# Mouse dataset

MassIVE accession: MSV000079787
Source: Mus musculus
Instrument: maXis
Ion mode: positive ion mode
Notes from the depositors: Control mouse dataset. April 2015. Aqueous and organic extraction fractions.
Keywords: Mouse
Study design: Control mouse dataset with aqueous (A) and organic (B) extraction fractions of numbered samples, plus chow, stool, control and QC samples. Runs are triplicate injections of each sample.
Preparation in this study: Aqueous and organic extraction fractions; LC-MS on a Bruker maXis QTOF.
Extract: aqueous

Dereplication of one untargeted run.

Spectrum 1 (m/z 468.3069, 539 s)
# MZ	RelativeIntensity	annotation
327.2880	100	C20H39O3+
296.2885	33
328.2947	28
155.0070	11
217.0659	11
297.3050	10
273.0742	9
292.9149	9
281.9393	8
348.2091	8
216.0233	8
363.4352	8
226.8891	8
104.1069	7	C5H14NO+
205.9635	7
328.3417	7
256.0616	7
115.9582	7
336.9302	7
404.4135	7
271.2847	7
179.0509	7
142.0212	7
184.0737	7	C12H10NO+
253.2460	7
386.1537	7
445.7085	7
177.1598	7
233.1613	7
295.9886	7
135.1105	6
244.9740	6
283.0565	6
358.1353	6
411.7305	6
297.0750	6
Result: Composition C22H47NO7P+; not identified further.

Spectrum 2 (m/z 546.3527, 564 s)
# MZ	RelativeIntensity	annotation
487.2792	100	C23H45NaO7P+ (C3H9N lost)
488.2813	29
104.1063	27	C5H14NO+
146.9819	23	C2H5NaO4P+
341.3036	22	C21H41O3+
546.3531	17	C26H54NNaO7P+ (precursor)
184.0724	12
489.2840	9
477.2269	8
342.3058	8
461.2643	8
207.9965	6
443.2515	5	C21H41NaO6P+
495.2349	5
459.2181	5
192.9548	4
176.9907	3	C3H7NaO5P+
478.2307	3
524.3709	3
462.2641	3
216.9809	2
105.1115	2
525.3708	2
Result: Tentative: LPC 18:0 (C26H54NO7P, [M+Na]+). The spectrum gives chain length, not branching or attachment site.

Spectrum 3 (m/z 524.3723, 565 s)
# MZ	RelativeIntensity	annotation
184.0739	100	C12H10NO+
104.1063	18	C5H14NO+
524.3696	16	C26H55NO7P+ (precursor)
341.3046	12	C21H41O3+
185.0760	5
124.9990	5	C2H6O4P+
506.3596	4
258.1097	2
Result: Fragments are those of a lysophosphatidylcholine. Mass fits LPC 18:0, C26H54NO7P, as [M+H]+.

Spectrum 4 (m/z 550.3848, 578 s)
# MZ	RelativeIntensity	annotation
184.0728	100	C5H15NO4P+
104.1062	24	C5H14NO+
124.9998	13	C2H6O4P+
341.3013	13	C21H41O3+
550.3795	11	C28H57NO7P+ (precursor)
461.2605	10
258.1125	8
532.3676	8
462.2637	7
185.0772	6
181.0208	6
488.2829	6
367.3231	6
479.2427	5
443.2279	5
161.9892	5
533.3852	5
340.2299	4
331.8496	4
391.0777	4
101.9549	4
332.1291	4
321.6653	4
439.0322	4
482.3878	4
208.9966	4
377.7873	4
439.0697	3
471.0119	3
489.2990	3
375.4043	3
98.9853	3
109.1017	3
146.0797	3
390.7550	3
120.9628	3
Result: [M+H]+ of LPC 20:1, C28H56NO7P (rule-based lipid annotation).

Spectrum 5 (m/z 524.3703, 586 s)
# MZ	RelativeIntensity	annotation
184.0735	100
341.3036	71	C21H41O3+
104.1056	19	C5H14NO+
524.3684	18	C26H55NO7P+ (precursor)
342.3083	16
173.0228	10
155.0107	9
354.2966	9	C21H40NO3+
506.3595	7	C26H53NO6P+ (H2O lost)
98.9830	6	H4O4P+
185.0763	6
267.2673	6	C18H35O+
421.2682	5	C21H42O6P+
106.0485	5	C3H8NO3+
507.3735	5
258.1067	4
355.2999	4
339.3079	4
136.9337	4
105.1066	4
124.9985	3
182.9721	3
259.1057	3
109.0987	2
340.2847	2
313.2683	2
455.7818	2
432.8655	2
93.0430	2
357.1117	2
430.1782	2
451.4159	2
125.1277	2
249.2603	2
227.0301	2
495.2050	2
Result: lysophosphatidylcholine; LPC 18:0; C26H54NO7P; [M+H]+.

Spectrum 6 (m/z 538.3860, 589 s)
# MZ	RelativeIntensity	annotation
184.0728	100	C5H15NO4P+
538.3815	26	C27H57NO7P+ (precursor)
104.1063	24	C5H14NO+
155.0143	15
355.3232	13	C25H41N+•
340.3768	10
125.0016	10
470.2433	9
409.0214	9
223.9518	8
272.9296	8
520.3740	8	C27H55NO6P+ (H2O lost)
484.2617	8
384.7784	8
173.0201	8	C3H10O6P+
100.1105	7	C6H14N+
262.2967	7
345.1336	7
98.9821	7
368.8622	7
374.8684	7
110.0705	7
102.0595	7
353.2709	7
530.0180	7
319.1289	7
373.9634	7
413.7443	7
216.1111	7
399.9077	7
404.2016	7
450.9743	7
416.1768	6
206.9302	6
432.9028	6
474.2959	6
Result: lysophosphatidylcholine; LPC 19:0; C27H56NO7P; [M+H]+.

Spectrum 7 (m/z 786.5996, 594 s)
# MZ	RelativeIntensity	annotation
184.0723	100	C5H15NO4P+
786.5988	14	C44H85NO8P+ (precursor)
185.0754	13
168.0379	8
407.8148	8
784.4282	7
652.3546	6
674.4629	6
494.9526	6
503.7449	6
316.1069	6	C17H19NO3P+
628.1133	6
235.1318	6	C14H19O3+
443.2541	6	C23H40O6P+
523.0810	6
583.3414	6
259.0449	6
596.0909	6
646.3348	6
479.2544	6
516.9948	6
213.0877	6	C7H18O5P+
373.1057	6
534.2280	6
625.8658	5
125.0008	5
304.2669	5
450.0596	5
463.2263	5
660.4518	5	C35H67NO8P+
674.1993	5
483.2318	5
676.6510	5
102.0715	5
152.0571	5
191.1256	5	C9H19O4+
Result: Fragments are those of a phosphatidylcholine. Mass fits PC 36:2, C44H84NO8P, as [M+H]+.

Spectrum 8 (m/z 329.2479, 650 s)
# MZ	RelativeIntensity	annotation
131.0842	100	C10H11+
145.1004	91	C11H13+
329.2461	75	C22H33O2+ (precursor)
133.1006	69	C10H13+
105.0688	62	C8H9+
147.1161	56	C11H15+
117.0695	52	C9H9+
119.0841	49	C9H11+
159.1166	40	C12H15+
171.1162	38	C13H15+
107.0850	37	C8H11+
161.1329	37
91.0522	34
173.1313	33	C13H17+
187.1465	31	C14H19+
121.1001	30	C9H13+
149.1314	29	C11H17+
247.1673	26	C16H23O2+ (C6H10 lost)
201.1634	26	C15H21+
169.1003	26	C13H13+
163.1465	26	C12H19+
135.1163	25	C10H15+
143.0844	24	C11H11+
157.0999	24	C12H13+
185.1310	24	C14H17+
175.1464	22	C13H19+
215.1798	22
129.0685	20	C10H9+
209.1287	20
93.0697	20	C7H9+
189.1615	20	C14H21+
259.1700	19
311.2357	19	C22H31O+ (H2O lost)
109.0984	18
181.1003	18
269.2259	18	C20H29+ (C2H4O2 lost)
Result: [M+H]+ of C22H32O2. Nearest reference: FA 22:6; the fit is partial.

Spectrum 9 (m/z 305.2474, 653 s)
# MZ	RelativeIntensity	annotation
119.0846	100	C9H11+
135.1170	82	C10H15+
161.1313	77	C12H17+
121.0998	65	C9H13+
105.0693	60	C8H9+
133.1009	57	C10H13+
107.0862	57
221.1504	51
147.1168	46	C11H15+
305.2429	45	C20H33O2+ (precursor)
147.0797	42
161.0952	42	C11H13O+
131.0851	42	C10H11+
175.1104	39	C12H15O+
91.0538	38
163.1461	35	C12H19+
175.1453	34
189.1257	34	C13H17O+
287.2381	33
193.1220	31	C12H17O2+
95.0855	30	C7H11+
129.0665	28
203.1823	27
235.1693	27	C15H23O2+ (C5H10 lost)
157.0991	25
109.1002	25	C8H13+
117.0691	25
259.2037	25	C18H27O+ (C2H6O lost)
145.1000	24
191.1790	24	C14H23+
149.0973	24
203.1458	23
185.1342	23
149.1317	22	C11H17+
93.0696	22	C7H9+
162.0966	21
Result: C20H32O2, [M+H]+: FA 20:4 or an isomer (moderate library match). (fatty acid)

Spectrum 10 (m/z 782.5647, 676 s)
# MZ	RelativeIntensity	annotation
184.0726	100
146.9813	70	C2H5NaO4P+
599.4979	55
782.5645	55	C42H82NNaO8P+ (precursor)
723.4904	27	C39H73NaO8P+ (C3H9N lost)
577.5176	23	C37H69O4+
721.4703	21
724.4935	18
597.4830	17
780.5512	15
600.5065	12
725.4958	10
721.5289	9
478.3304	9
575.5007	8
467.2467	7
722.4773	7
480.3423	7	C24H51NO6P+
578.5183	7
598.4804	7
443.2499	6
147.9895	6
444.2646	6
442.2322	5	C20H38NNaO6P+
95.0838	5
173.9611	5
426.1342	4
579.6747	4
107.0862	4
710.4074	4
137.1322	4	C10H17+
576.5185	4
629.1111	4
326.2144	4
109.0975	4
452.1308	4
Result: Composition C42H82NNaO8P+; not identified further. Class: Glycerophospholipids.

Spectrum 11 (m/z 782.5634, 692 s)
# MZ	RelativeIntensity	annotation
184.0725	100
146.9818	72	C2H5NaO4P+
782.5604	37	C42H82NNaO8P+ (precursor)
599.4969	30
723.4907	28	C39H73NaO8P+ (C3H9N lost)
724.4905	16
577.5142	16
600.5006	16
780.5443	11
597.4846	11
721.4749	11
147.9790	9	C3H3NO4P+
578.5292	9	C40H68NO+
722.5351	7
601.4947	7
162.9513	7
722.4787	6
598.4958	6
598.5479	6
124.9995	6
575.4805	6
239.2373	5
514.3192	5
109.0954	5
377.0796	5
111.1149	5
637.2692	4
477.7784	4
96.0931	4
146.8986	4
195.1471	4
327.2101	4
139.0461	4
393.0558	4
493.5631	4
427.7338	4
Result: Composition C42H82NNaO8P+; not identified further.

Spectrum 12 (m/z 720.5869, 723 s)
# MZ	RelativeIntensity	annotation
184.0721	100	C5H15NO4P+
664.4784	19
720.5947	14
125.0009	11
540.4744	10
681.5471	9
469.1867	8
185.0806	8	C9H13O4+
104.1072	8	C5H14NO+
564.5184	8
520.6805	8
479.3329	7
576.5740	7
313.2636	7
253.1592	7
552.6651	7
553.1143	7
555.8372	7
718.5929	7
326.1858	7	C17H29NO3P+
462.2461	7
442.1110	7
354.6863	6
428.0304	6
224.0085	6
506.3517	6
299.0061	6
396.6588	6
212.9425	6
512.9302	6
308.2933	6	C20H38NO+
355.2563	6	C17H40O5P+
367.1366	6
406.3091	6
501.0595	6
539.5405	6
Result: Level 3: PC O-32:0 | C40H82NO7P | [M+H]+.
